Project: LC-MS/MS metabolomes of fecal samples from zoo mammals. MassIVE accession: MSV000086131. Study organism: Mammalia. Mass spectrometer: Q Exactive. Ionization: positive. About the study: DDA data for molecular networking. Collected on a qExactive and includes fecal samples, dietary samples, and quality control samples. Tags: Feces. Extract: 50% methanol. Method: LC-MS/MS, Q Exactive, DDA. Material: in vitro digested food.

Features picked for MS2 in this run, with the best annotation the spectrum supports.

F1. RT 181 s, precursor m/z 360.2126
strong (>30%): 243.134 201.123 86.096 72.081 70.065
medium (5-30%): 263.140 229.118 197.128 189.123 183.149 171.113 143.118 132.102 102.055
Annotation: Likely formula C16H29N3O6 ([M+H]+, ion C16H30N3O6+).
Possible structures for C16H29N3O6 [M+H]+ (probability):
- 0.06 Val-Glu-Leu, CC(C)CC(NC(=O)C(CCC(=O)O)NC(=O)C(N)C(C)C)C(=O)O
- 0.04 Glu-Val-Leu, CC(C)CC(NC(=O)C(NC(=O)C(N)CCC(=O)O)C(C)C)C(=O)O
- 0.90 other
Peak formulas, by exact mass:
- 263.140 C14H19N2O3+ (C2H11NO3 lost)
- 243.134 C11H19N2O4+ (C5H11NO2 lost)
- 229.118 C10H17N2O4+ (C6H13NO2 lost)
- 201.123 C9H17N2O3+ (C7H13NO3 lost)
- 197.128 C10H17N2O2+ (C6H13NO4 lost)
- 189.123 C8H17N2O3+ (C8H13NO3 lost)
- 183.149 C10H19N2O+ (C6H11NO5 lost)
- 171.113 C8H15N2O2+ (C8H15NO4 lost)
- 143.118 C7H15N2O+
- 132.102 C6H14NO2+
- 102.055 C4H8NO2+
- 86.096 C5H12N+
- 72.081 C4H10N+
- 70.065 C4H8N+

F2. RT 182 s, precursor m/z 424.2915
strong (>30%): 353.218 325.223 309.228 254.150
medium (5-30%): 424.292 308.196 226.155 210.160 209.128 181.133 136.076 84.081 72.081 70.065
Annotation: Best ion formula, uncertain: C21H38N5O4+.
Peak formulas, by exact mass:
- 424.292 C21H38N5O4+ (precursor)
- 353.218 C17H29N4O4+ (C4H9N lost)
- 325.223 C16H29N4O3+ (C5H9NO lost)
- 309.228 C16H29N4O2+ (C5H9NO2 lost)
- 308.196 C16H26N3O3+ (C5H12N2O lost)
- 254.150 C12H20N3O3+ (C9H18N2O lost)
- 226.155 C11H20N3O2+ (C10H18N2O2 lost)
- 210.160 C11H20N3O+
- 209.128 C11H17N2O2+
- 181.133 C10H17N2O+
- 136.076 C8H10NO+
- 84.081 C5H10N+
- 72.081 C4H10N+
- 70.065 C4H8N+

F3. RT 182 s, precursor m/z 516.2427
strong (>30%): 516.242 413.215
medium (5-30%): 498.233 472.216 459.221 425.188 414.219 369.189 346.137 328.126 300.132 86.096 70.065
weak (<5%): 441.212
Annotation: Likely formula C23H35N5O7 ([M+Na]+, ion C23H35N5NaO7+).
Peak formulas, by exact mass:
- 516.242 C23H35N5NaO7+ (precursor)
- 498.233 C23H33N5NaO6+ (H2O lost)
- 472.216 C21H31N5NaO6+ (C2H4O lost)
- 459.221 C21H32N4NaO6+ (C2H3NO lost)
- 441.212 C21H30N4NaO5+ (C2H5NO2 lost)
- 425.188 C16H28N5NaO7+•
- 413.215 C20H30N4NaO4+ (C3H5NO3 lost)
- 300.132 C14H19N3NaO3+
- 86.096 C5H12N+
- 70.065 C4H8N+

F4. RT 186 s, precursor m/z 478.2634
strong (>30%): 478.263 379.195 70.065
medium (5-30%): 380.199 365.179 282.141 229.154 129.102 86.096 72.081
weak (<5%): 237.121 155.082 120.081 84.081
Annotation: Likely formula C21H37N5O6 ([M+Na]+, ion C21H37N5NaO6+).
Peak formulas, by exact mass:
- 478.263 C21H37N5NaO6+ (precursor)
- 379.195 C16H28N4NaO5+ (C5H9NO lost)
- 365.179 C15H26N4NaO5+ (C6H11NO lost)
- 237.121 C10H18N2NaO3+
- 229.154 C11H21N2O3+
- 129.102 C6H13N2O+
- 120.081 C8H10N+
- 86.096 C5H12N+
- 72.081 C4H10N+
- 70.065 C4H8N+

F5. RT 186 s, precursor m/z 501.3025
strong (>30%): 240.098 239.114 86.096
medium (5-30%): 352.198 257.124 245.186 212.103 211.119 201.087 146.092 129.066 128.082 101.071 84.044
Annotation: Likely formula C22H40N6O7 ([M+H]+, ion C22H41N6O7+).
Peak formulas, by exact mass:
- 352.198 C16H26N5O4+ (C6H15NO3 lost)
- 257.124 C10H17N4O4+
- 245.186 C12H25N2O3+
- 240.098 C10H14N3O4+
- 239.114 C10H15N4O3+
- 212.103 C9H14N3O3+
- 211.119 C9H15N4O2+
- 201.087 C8H13N2O4+
- 146.092 C5H12N3O2+
- 129.066 C5H9N2O2+
- 128.082 C5H10N3O+
- 101.071 C4H9N2O+
- 86.096 C5H12N+
- 84.044 C4H6NO+

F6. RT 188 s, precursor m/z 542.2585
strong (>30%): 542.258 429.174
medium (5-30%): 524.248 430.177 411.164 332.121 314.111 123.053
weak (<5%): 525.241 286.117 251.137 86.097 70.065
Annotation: Likely formula C25H37N5O7 ([M+Na]+, ion C25H37N5NaO7+).
Possible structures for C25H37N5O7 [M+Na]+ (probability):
- 0.07 CCC(C)C(NC(=O)C1CCCN1C(=O)C(Cc1ccc(O)cc1)NC(=O)C(N)CCC(N)=O)C(=O)O (in silico)
- 0.03 CC(C)CC(NC(=O)C1CCCN1C(=O)C(Cc1ccc(O)cc1)NC(=O)C(N)CCC(N)=O)C(=O)O (in silico)
- 0.90 other
Peak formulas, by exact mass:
- 542.258 C25H37N5NaO7+ (precursor)
- 524.248 C25H35N5NaO6+ (H2O lost)
- 429.174 C19H26N4NaO6+ (C6H11NO lost)
- 411.164 C19H24N4NaO5+ (C6H13NO2 lost)
- 314.111 C14H17N3NaO4+
- 286.117 C13H17N3NaO3+
- 123.053 C4H8N2NaO+

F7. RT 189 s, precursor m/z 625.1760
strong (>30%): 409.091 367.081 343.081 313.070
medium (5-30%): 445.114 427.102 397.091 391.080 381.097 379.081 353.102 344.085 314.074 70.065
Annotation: The ion is C28H33O16+. Likely class: Flavonoids.
Peak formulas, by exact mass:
- 445.114 C22H21O10+ (C6H12O6 lost)
- 427.102 C22H19O9+ (C6H14O7 lost)
- 397.091 C21H17O8+
- 381.097 C21H17O7+
- 367.081 C20H15O7+
- 353.102 C20H17O6+
- 343.081 C18H15O7+
- 313.070 C17H13O6+

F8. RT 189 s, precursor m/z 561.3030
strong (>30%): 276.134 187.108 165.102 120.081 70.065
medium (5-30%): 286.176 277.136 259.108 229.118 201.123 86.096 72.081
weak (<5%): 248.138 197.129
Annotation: The ion is C27H41N6O7+.
Peak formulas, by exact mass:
- 286.176 C13H24N3O4+
- 276.134 C14H18N3O3+
- 259.108 C14H15N2O3+
- 248.138 C13H18N3O2+
- 229.118 C10H17N2O4+
- 201.123 C9H17N2O3+
- 197.129 C10H17N2O2+
- 187.108 C8H15N2O3+
- 165.102 C9H13N2O+
- 120.081 C8H10N+
- 86.096 C5H12N+
- 72.081 C4H10N+
- 70.065 C4H8N+

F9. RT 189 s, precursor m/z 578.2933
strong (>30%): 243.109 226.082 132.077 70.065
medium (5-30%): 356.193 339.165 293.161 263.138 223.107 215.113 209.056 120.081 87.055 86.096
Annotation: Likely formula C26H39N7O8 ([M+H]+, ion C26H40N7O8+).
Possible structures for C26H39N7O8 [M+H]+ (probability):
- 0.13 CC(C)CC(NC(=O)C(CCC(N)=O)NC(=O)C(N)CC(N)=O)C(=O)NC(Cc1ccccc1)C(=O)NCC(=O)O (in silico)
- 0.87 other
Peak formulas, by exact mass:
- 356.193 C15H26N5O5+
- 293.161 C14H21N4O3+
- 263.138 C14H19N2O3+
- 243.109 C9H15N4O4+
- 226.082 C9H12N3O4+
- 223.107 C11H15N2O3+
- 215.113 C8H15N4O3+
- 209.056 C9H9N2O4+
- 132.077 C4H10N3O2+
- 120.081 C8H10N+
- 87.055 C3H7N2O+
- 86.096 C5H12N+
- 70.065 C4H8N+

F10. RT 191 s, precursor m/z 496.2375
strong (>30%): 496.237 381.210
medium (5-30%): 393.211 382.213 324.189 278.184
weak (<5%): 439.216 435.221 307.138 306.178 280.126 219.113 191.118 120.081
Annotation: Likely formula C20H35N5O8 ([M+Na]+, ion C20H35N5NaO8+). Likely class: Polypeptides.
Peak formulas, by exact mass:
- 496.237 C20H35N5NaO8+ (precursor)
- 393.211 C17H30N4NaO5+ (C3H5NO3 lost)
- 381.210 C16H30N4NaO5+ (C4H5NO3 lost)
- 278.184 C13H25N3NaO2+
- 191.118 C11H15N2O+

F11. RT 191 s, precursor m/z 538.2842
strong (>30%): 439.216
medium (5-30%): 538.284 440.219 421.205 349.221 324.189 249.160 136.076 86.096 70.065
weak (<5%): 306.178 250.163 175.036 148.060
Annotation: Likely formula C23H41N5O8 ([M+Na]+, ion C23H41N5NaO8+).
Peak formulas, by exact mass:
- 538.284 C23H41N5NaO8+ (precursor)
- 439.216 C18H32N4NaO7+ (C5H9NO lost)
- 421.205 C18H30N4NaO6+ (C5H11NO2 lost)
- 249.160 C14H21N2O2+
- 175.036 C8H8NaO3+
- 136.076 C8H10NO+
- 86.096 C5H12N+
- 70.065 C4H8N+

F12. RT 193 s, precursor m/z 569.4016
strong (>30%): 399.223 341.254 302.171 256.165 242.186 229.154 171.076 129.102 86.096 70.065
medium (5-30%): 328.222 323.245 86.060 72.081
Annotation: Likely formula C28H52N6O6 ([M+H]+, ion C28H53N6O6+).
Peak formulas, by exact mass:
- 399.223 C18H31N4O6+ (C10H22N2 lost)
- 341.254 C17H33N4O3+
- 328.222 C16H30N3O4+
- 323.245 C17H31N4O2+
- 302.171 C13H24N3O5+
- 256.165 C12H22N3O3+
- 242.186 C12H24N3O2+
- 229.154 C11H21N2O3+
- 171.076 C7H11N2O3+
- 129.102 C6H13N2O+
- 86.096 C5H12N+
- 86.060 C4H8NO+
- 72.081 C4H10N+
- 70.065 C4H8N+

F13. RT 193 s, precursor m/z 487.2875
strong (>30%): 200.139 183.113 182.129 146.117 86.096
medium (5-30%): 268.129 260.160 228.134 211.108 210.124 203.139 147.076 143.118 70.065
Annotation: Likely formula C21H38N6O7 ([M+H]+, ion C21H39N6O7+).
Peak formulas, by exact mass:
- 268.129 C12H18N3O4+
- 260.160 C11H22N3O4+
- 228.134 C10H18N3O3+
- 211.108 C10H15N2O3+
- 210.124 C10H16N3O2+
- 203.139 C9H19N2O3+
- 200.139 C9H18N3O2+
- 183.113 C9H15N2O2+
- 182.129 C9H16N3O+
- 147.076 C5H11N2O3+
- 146.117 C7H16NO2+
- 143.118 C7H15N2O+
- 86.096 C5H12N+
- 70.065 C4H8N+

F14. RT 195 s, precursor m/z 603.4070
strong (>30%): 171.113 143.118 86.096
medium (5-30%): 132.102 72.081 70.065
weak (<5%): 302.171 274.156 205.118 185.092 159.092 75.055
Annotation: The ion is C28H55N6O8+.
Peak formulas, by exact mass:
- 302.171 C13H24N3O5+
- 274.156 C15H20N3O2+
- 185.092 C8H13N2O3+
- 171.113 C8H15N2O2+
- 143.118 C7H15N2O+
- 132.102 C6H14NO2+
- 86.096 C5H12N+
- 72.081 C4H10N+
- 70.065 C4H8N+

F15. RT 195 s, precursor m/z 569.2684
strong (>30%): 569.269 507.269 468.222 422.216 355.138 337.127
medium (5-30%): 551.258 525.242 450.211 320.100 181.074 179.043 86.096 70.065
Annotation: Likely formula C26H38N6O7 ([M+Na]+, ion C26H38N6NaO7+). Likely class: Polypeptides.
Possible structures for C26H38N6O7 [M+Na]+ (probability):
- 0.13 CCC(C)C(NC(=O)C(CCC(N)=O)NC(=O)C(N)Cc1c[nH]c2ccccc12)C(=O)NC(C(=O)O)C(C)O (in silico)
- 0.05 CC(C)CC(NC(=O)C(CCC(N)=O)NC(=O)C(N)Cc1c[nH]c2ccccc12)C(=O)NC(C(=O)O)C(C)O (in silico)
- 0.82 other
Peak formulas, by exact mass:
- 569.269 C26H38N6NaO7+ (precursor)
- 551.258 C26H36N6NaO6+ (H2O lost)
- 525.242 C24H34N6NaO6+ (C2H4O lost)
- 507.269 C25H36N6NaO4+ (CH2O3 lost)
- 468.222 C22H31N5NaO5+ (C4H7NO2 lost)
- 450.211 C22H29N5NaO4+ (C4H9NO3 lost)
- 355.138 C16H20N4NaO4+
- 181.074 C10H10N2Na+
- 179.043 C6H8N2NaO3+
- 86.096 C5H12N+
- 70.065 C4H8N+

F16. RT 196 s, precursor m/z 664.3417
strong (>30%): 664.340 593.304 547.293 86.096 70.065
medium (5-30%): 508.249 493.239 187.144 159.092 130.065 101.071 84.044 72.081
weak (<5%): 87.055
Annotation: Best formula C38H42FN7O3 as [M+H]+; not identified further.
Peak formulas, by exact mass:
- 664.340 C38H43FN7O3+ (precursor)
- 547.293 C34H37N5O2+•
- 508.249 C31H32N4O3+•
- 493.239 C31H30FN4O+ (C7H13N3O2 lost)
- 187.144 C9H19N2O2+
- 159.092 C10H11N2+
- 101.071 C4H9N2O+
- 87.055 C3H7N2O+
- 86.096 C5H12N+
- 84.044 C4H6NO+
- 72.081 C4H10N+
- 70.065 C4H8N+

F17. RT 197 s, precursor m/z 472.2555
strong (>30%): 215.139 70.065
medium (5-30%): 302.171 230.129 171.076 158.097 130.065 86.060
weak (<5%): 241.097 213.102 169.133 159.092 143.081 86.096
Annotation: Likely formula C24H33N5O5 ([M+H]+, ion C24H34N5O5+). Likely class: Polypeptides.
Possible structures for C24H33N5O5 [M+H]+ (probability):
- 0.15 CC(NC(=O)C(N)Cc1c[nH]c2ccccc12)C(=O)N1CCCC1C(=O)NC(C(=O)O)C(C)C (in silico)
- 0.03 CC(N)C(=O)NC(Cc1c[nH]c2ccccc12)C(=O)N1CCCC1C(=O)NC(C(=O)O)C(C)C (in silico)
- 0.82 other
Peak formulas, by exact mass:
- 302.171 C13H24N3O5+ (C11H10N2 lost)
- 230.129 C13H16N3O+
- 215.139 C10H19N2O3+
- 171.076 C7H11N2O3+
- 158.097 C11H12N+
- 130.065 C9H8N+
- 86.060 C4H8NO+
- 70.065 C4H8N+

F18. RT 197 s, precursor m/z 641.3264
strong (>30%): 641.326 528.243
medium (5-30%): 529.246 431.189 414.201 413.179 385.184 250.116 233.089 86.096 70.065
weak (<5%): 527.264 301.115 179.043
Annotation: Likely formula C30H46N6O8 ([M+Na]+, ion C30H46N6NaO8+). Likely class: Polypeptides.
Peak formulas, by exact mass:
- 641.326 C30H46N6NaO8+ (precursor)
- 528.243 C24H35N5NaO7+ (C6H11NO lost)
- 414.201 C20H29N3NaO5+
- 250.116 C10H17N3NaO3+
- 233.089 C10H14N2NaO3+
- 179.043 C6H8N2NaO3+
- 86.096 C5H12N+
- 70.065 C4H8N+

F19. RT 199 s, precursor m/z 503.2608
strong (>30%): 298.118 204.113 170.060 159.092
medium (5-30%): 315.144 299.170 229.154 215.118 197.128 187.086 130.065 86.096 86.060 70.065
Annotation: Likely formula C24H34N6O6 ([M+H]+, ion C24H35N6O6+).
Possible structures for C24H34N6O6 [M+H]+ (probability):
- 0.06 CC(C)CC(NC(=O)C(CCC(N)=O)NC(=O)C(N)Cc1c[nH]c2ccccc12)C(=O)NCC(=O)O (in silico)
- 0.04 CCC(C)C(NC(=O)C(CCC(N)=O)NC(=O)C(N)Cc1c[nH]c2ccccc12)C(=O)NCC(=O)O (in silico)
- 0.90 other
Peak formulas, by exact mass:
- 315.144 C16H19N4O3+ (C8H16N2O3 lost)
- 298.118 C16H16N3O3+
- 229.154 C11H21N2O3+
- 215.118 C13H15N2O+
- 204.113 C11H14N3O+
- 197.128 C10H17N2O2+
- 187.086 C11H11N2O+
- 170.060 C11H8NO+
- 159.092 C10H11N2+
- 130.065 C9H8N+
- 86.096 C5H12N+
- 86.060 C4H8NO+
- 70.065 C4H8N+

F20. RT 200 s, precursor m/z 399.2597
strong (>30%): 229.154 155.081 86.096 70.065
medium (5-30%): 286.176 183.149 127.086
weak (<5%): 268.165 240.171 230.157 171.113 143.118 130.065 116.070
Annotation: Level 3: related to the [M+H]+ ion of diprotin A, CCC(C)C(N)C(=O)N1CCCC1C(=O)NC(C(=O)O)C(C)CC, with +C2H3NO (+57.0215 Da). 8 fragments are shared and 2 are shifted. Likely C19H34N4O5, observed as [M+H]+. Treat the relationship as a lead only.
Peak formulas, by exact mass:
- 286.176 C13H24N3O4+ (C6H11NO lost)
- 268.165 C13H22N3O3+ (C6H13NO2 lost)
- 240.171 C12H22N3O2+ (C7H13NO3 lost)
- 229.154 C11H21N2O3+ (C8H14N2O2 lost)
- 183.149 C10H19N2O+
- 155.081 C7H11N2O2+
- 143.118 C7H15N2O+
- 127.086 C6H11N2O+
- 116.070 C5H10NO2+
- 86.096 C5H12N+
- 70.065 C4H8N+

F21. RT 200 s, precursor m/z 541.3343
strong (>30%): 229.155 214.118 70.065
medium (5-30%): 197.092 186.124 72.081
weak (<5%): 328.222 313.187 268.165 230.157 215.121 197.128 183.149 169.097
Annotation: Likely formula C25H44N6O7 ([M+H]+, ion C25H45N6O7+).
Peak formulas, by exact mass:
- 229.155 C11H21N2O3+
- 214.118 C9H16N3O3+
- 197.092 C9H13N2O3+
- 186.124 C8H16N3O2+
- 72.081 C4H10N+
- 70.065 C4H8N+

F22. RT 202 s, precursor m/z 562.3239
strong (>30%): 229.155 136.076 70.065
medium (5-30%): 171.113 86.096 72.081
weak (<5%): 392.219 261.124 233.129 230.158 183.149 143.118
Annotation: Likely formula C28H43N5O7 ([M+H]+, ion C28H44N5O7+). Likely class: Polypeptides.
Peak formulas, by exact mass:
- 233.129 C13H17N2O2+
- 229.155 C11H21N2O3+
- 171.113 C8H15N2O2+
- 143.118 C7H15N2O+
- 136.076 C8H10NO+
- 86.096 C5H12N+
- 72.081 C4H10N+
- 70.065 C4H8N+

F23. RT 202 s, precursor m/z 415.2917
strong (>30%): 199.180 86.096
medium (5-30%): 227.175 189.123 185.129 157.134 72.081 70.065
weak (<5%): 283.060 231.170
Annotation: Likely formula C20H38N4O5 ([M+H]+, ion C20H39N4O5+).
Peak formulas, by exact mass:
- 231.170 C11H23N2O3+ (C9H16N2O2 lost)
- 227.175 C12H23N2O2+ (C8H16N2O3 lost)
- 199.180 C11H23N2O+
- 189.123 C8H17N2O3+
- 185.129 C9H17N2O2+
- 157.134 C8H17N2O+
- 86.096 C5H12N+
- 72.081 C4H10N+
- 70.065 C4H8N+

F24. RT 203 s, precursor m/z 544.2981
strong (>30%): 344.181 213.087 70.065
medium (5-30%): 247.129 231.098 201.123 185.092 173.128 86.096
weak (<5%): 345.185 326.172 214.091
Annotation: Likely formula C24H41N5O9 ([M+H]+, ion C24H42N5O9+).
Peak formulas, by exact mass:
- 344.181 C15H26N3O6+
- 247.129 C10H19N2O5+
- 231.098 C9H15N2O5+
- 213.087 C9H13N2O4+
- 201.123 C9H17N2O3+
- 185.092 C8H13N2O3+
- 173.128 C8H17N2O2+
- 86.096 C5H12N+
- 70.065 C4H8N+

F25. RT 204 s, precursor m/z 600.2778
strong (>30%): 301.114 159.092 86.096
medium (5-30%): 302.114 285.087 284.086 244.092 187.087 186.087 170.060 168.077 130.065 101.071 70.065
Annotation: Likely formula C28H37N7O8 ([M+H]+, ion C28H38N7O8+).
Peak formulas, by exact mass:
- 301.114 C11H17N4O6+
- 285.087 C15H13N2O4+
- 284.086 C9H12N6O5+•
- 244.092 C7H12N6O4+•
- 187.087 C11H11N2O+
- 186.087 C7H12N3O3+
- 170.060 C11H8NO+
- 168.077 C7H10N3O2+
- 159.092 C10H11N2+
- 130.065 C9H8N+
- 101.071 C4H9N2O+
- 86.096 C5H12N+
- 70.065 C4H8N+

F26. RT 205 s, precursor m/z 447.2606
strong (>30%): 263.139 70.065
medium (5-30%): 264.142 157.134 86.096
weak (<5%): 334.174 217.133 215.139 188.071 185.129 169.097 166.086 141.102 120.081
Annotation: Likely formula C23H34N4O5 ([M+H]+, ion C23H35N4O5+).
Peak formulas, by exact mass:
- 263.139 C14H19N2O3+ (C9H16N2O2 lost)
- 215.139 C10H19N2O3+
- 188.071 C11H10NO2+
- 157.134 C8H17N2O+
- 86.096 C5H12N+
- 70.065 C4H8N+

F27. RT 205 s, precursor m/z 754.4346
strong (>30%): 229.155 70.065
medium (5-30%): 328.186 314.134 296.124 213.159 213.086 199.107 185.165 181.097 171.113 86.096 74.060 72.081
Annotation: Likely formula C35H59N7O11 ([M+H]+, ion C35H60N7O11+).
Peak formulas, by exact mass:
- 314.134 C13H20N3O6+
- 296.124 C13H18N3O5+
- 229.155 C11H21N2O3+
- 213.159 C11H21N2O2+
- 213.086 C9H13N2O4+
- 199.107 C9H15N2O3+
- 185.165 C10H21N2O+
- 181.097 C9H13N2O2+
- 171.113 C8H15N2O2+
- 86.096 C5H12N+
- 74.060 C3H8NO+
- 72.081 C4H10N+
- 70.065 C4H8N+

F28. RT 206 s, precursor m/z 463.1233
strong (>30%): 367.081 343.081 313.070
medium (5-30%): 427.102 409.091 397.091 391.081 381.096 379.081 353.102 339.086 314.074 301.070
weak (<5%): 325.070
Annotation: The ion is C22H23O11+.
Peak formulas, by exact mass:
- 427.102 C22H19O9+ (2 H2O lost)
- 409.091 C22H17O8+ (3 H2O lost)
- 397.091 C21H17O8+ (CH6O3 lost)
- 391.081 C22H15O7+ (H8O4 lost)
- 381.096 C21H17O7+ (CH6O4 lost)
- 379.081 C21H15O7+ (CH8O4 lost)
- 367.081 C20H15O7+ (C2H8O4 lost)
- 353.102 C20H17O6+ (C2H6O5 lost)
- 343.081 C18H15O7+ (C4H8O4 lost)
- 339.086 C19H15O6+ (C3H8O5 lost)
- 325.070 C18H13O6+ (C4H10O5 lost)
- 313.070 C17H13O6+ (C5H10O5 lost)
- 301.070 C16H13O6+ (C6H10O5 lost)

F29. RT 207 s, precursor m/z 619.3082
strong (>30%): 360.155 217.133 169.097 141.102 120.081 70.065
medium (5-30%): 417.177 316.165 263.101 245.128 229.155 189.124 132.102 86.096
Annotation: Likely formula C29H42N6O9 ([M+H]+, ion C29H43N6O9+). Likely class: Polypeptides.
Peak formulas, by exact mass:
- 417.177 C20H25N4O6+
- 360.155 C18H22N3O5+
- 316.165 C17H22N3O3+
- 263.101 C11H13N5O3+•
- 245.128 C14H17N2O2+
- 229.155 C11H21N2O3+
- 217.133 C13H17N2O+
- 189.124 C8H17N2O3+
- 169.097 C8H13N2O2+
- 141.102 C7H13N2O+
- 132.102 C6H14NO2+
- 120.081 C8H10N+
- 86.096 C5H12N+
- 70.065 C4H8N+

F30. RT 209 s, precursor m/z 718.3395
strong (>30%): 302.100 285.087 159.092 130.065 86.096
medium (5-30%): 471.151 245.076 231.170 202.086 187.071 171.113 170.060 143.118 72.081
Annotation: Likely formula C33H47N7O11 ([M+H]+, ion C33H48N7O11+).
Possible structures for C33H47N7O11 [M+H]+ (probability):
- 0.12 CC(C)CC(NC(=O)CNC(=O)C(CCC(=O)O)NC(=O)C(CC(=O)O)NC(=O)C(N)Cc1c[nH]c2ccccc12)C(=O)NC(C(=O)O)C(C)C (in silico)
- 0.88 other
Peak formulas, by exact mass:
- 471.151 C22H23N4O8+
- 302.100 C12H12N7O3+
- 285.087 C15H13N2O4+
- 245.076 C9H13N2O6+
- 231.170 C11H23N2O3+
- 202.086 C12H12NO2+
- 187.071 C7H11N2O4+
- 171.113 C8H15N2O2+
- 170.060 C11H8NO+
- 159.092 C10H11N2+
- 143.118 C7H15N2O+
- 130.065 C9H8N+
- 86.096 C5H12N+
- 72.081 C4H10N+
